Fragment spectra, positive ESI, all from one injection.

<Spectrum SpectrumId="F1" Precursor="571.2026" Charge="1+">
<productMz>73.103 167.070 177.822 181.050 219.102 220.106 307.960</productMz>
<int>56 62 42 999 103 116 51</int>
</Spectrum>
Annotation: Ion formula C26H35O14+; adduct and structure open. It comes off at 155 s.
Fragment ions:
167.070 C9H11O3+
181.050 C9H9O4+
219.102 C13H15O3+

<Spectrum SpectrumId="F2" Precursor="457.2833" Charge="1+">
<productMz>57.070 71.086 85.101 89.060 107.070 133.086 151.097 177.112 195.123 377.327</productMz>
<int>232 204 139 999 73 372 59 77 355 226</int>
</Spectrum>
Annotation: Likely formula C21H44O8S ([M+H]+, ion C21H45O8S+). Class: Organic sulfuric acids and derivatives. It comes off at 324 s.
Fragment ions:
57.070 C4H9+
71.086 C5H11+
85.101 C6H13+
89.060 C4H9O2+
107.070 C4H11O3+
133.086 C6H13O3+
151.097 C6H15O4+
177.112 C8H17O4+
195.123 C8H19O5+
377.327 C21H45O5+ (loss of SO3)
Ranked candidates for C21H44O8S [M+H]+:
CCCCCCCCCCCCCOCCOCCOCCOCCOS(=O)(=O)O, p=0.48
not listed, p=0.52

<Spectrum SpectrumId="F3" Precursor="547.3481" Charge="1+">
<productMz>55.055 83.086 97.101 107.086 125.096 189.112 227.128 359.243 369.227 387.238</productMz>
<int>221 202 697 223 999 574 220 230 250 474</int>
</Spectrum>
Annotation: Likely formula C28H50O10 ([M+H]+, ion C28H51O10+). It comes off at 275 s.
Fragment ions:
55.055 C4H7+
83.086 C6H11+
97.101 C7H13+
107.086 C8H11+
125.096 C8H13O+
189.112 C9H17O4+
227.128 C12H19O4+
359.243 C19H35O6+ (loss of C9H16O4)
369.227 C20H33O6+ (loss of C8H18O4)
387.238 C20H35O7+ (loss of C8H16O3)

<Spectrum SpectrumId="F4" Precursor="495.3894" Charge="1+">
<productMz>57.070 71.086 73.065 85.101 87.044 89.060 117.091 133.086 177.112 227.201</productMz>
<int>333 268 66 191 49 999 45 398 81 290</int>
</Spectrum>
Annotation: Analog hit: Laureth-5 | CCCCCCCCCCCCOCCOCCOCCOCCOCCO | [M+H]+ | delta +88.0524 | +C4H8O2. That gives C26H54O8 ([M+H]+). The link is tentative. It comes off at 312 s.
Fragment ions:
57.070 C4H9+
71.086 C5H11+
73.065 C4H9O+
85.101 C6H13+
87.044 C4H7O2+
89.060 C4H9O2+
133.086 C6H13O3+
177.112 C8H17O4+

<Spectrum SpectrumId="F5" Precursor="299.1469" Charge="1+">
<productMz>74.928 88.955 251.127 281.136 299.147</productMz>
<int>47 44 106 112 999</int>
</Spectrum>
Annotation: Ion formula C13H24NaO6+; adduct and structure open. It comes off at 76 s.
Fragment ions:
251.127 C12H20NaO4+ (loss of CH4O2)
281.136 C13H22NaO5+ (loss of H2O)
299.147 precursor

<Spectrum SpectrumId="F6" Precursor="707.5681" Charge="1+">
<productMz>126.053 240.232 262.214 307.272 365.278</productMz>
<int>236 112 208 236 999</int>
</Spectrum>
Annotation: Ion formula C38H76N4NaO6+; adduct and structure open. Class: Carboxylic acids and derivatives. It comes off at 255 s.
Fragment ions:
126.053 C4H9NNaO2+
240.232 C15H30NO+
262.214 C15H29NNaO+
307.272 C17H36N2NaO+
365.278 C19H38N2NaO3+

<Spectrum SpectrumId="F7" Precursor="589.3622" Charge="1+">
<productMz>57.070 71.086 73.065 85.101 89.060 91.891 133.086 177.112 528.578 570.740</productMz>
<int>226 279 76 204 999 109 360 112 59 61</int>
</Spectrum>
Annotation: Ion formula C27H57O11S+; adduct and structure open. Another ion of the same compound would help confirm this. It comes off at 336 s.
Fragment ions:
57.070 C4H9+
71.086 C5H11+
73.065 C4H9O+
85.101 C6H13+
89.060 C4H9O2+
133.086 C6H13O3+
177.112 C8H17O4+

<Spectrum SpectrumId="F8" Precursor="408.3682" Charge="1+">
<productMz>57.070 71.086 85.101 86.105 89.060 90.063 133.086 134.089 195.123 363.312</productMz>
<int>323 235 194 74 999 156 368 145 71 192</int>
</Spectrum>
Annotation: Likely formula C22H46O5 ([M+NH4]+, ion C22H50NO5+). Class: Organooxygen compounds. It comes off at 301 s.
Fragment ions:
57.070 C4H9+
71.086 C5H11+
85.101 C6H13+
195.123 C8H19O5+
363.312 C20H43O5+ (loss of C2H7N)
Ranked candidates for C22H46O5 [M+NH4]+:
2-[2-[2-(2-tetradecoxyethoxy)ethoxy]ethoxy]ethanol, CCCCCCCCCCCCCCOCCOCCOCCOCCO, p=0.56
not listed, p=0.44

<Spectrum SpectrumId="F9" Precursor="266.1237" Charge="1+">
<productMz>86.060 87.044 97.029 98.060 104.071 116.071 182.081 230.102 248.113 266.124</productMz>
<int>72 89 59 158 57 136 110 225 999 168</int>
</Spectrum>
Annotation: Likely formula C10H19NO7 ([M+H]+, ion C10H20NO7+). Class: Carboxylic acids and derivatives. It comes off at 18 s.
Fragment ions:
86.060 C4H8NO+ (loss of C6H12O6)
87.044 C4H7O2+ (loss of C6H13NO5)
97.029 C5H5O2+ (loss of C5H15NO5)
98.060 C5H8NO+ (loss of C5H12O6)
104.071 C4H10NO2+ (loss of C6H10O5)
116.071 C5H10NO2+ (loss of C5H10O5)
182.081 C9H12NO3+ (loss of CH8O4)
230.102 C10H16NO5+ (loss of 2 H2O)
248.113 C10H18NO6+ (loss of H2O)
266.124 precursor
Ranked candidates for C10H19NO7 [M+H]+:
1-[(3-carboxypropyl)amino]-1-deoxy-fructofuranose, O=C(O)CCCNCC1(O)OC(CO)C(O)C1O, p=0.30
O=C(O)CCCNCC1(O)OCC(O)C(O)C1O, p=0.09
O=C(O)CCCNC1C(O)OC(CO)C(O)C1O, p=0.06
O=C(O)CCCNCC(=O)C(O)C(O)C(O)CO, p=0.04
O=C(O)CCCNCC1OC(O)(CO)C(O)C1O, p=0.03
not listed, p=0.48

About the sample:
Organism or sample type: Homo sapiens
MS platform: Q Exactive
Study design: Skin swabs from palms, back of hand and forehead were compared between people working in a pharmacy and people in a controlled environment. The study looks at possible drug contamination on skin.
Material: skin swab
Data set: Pharm vs Control Skin study
Accession: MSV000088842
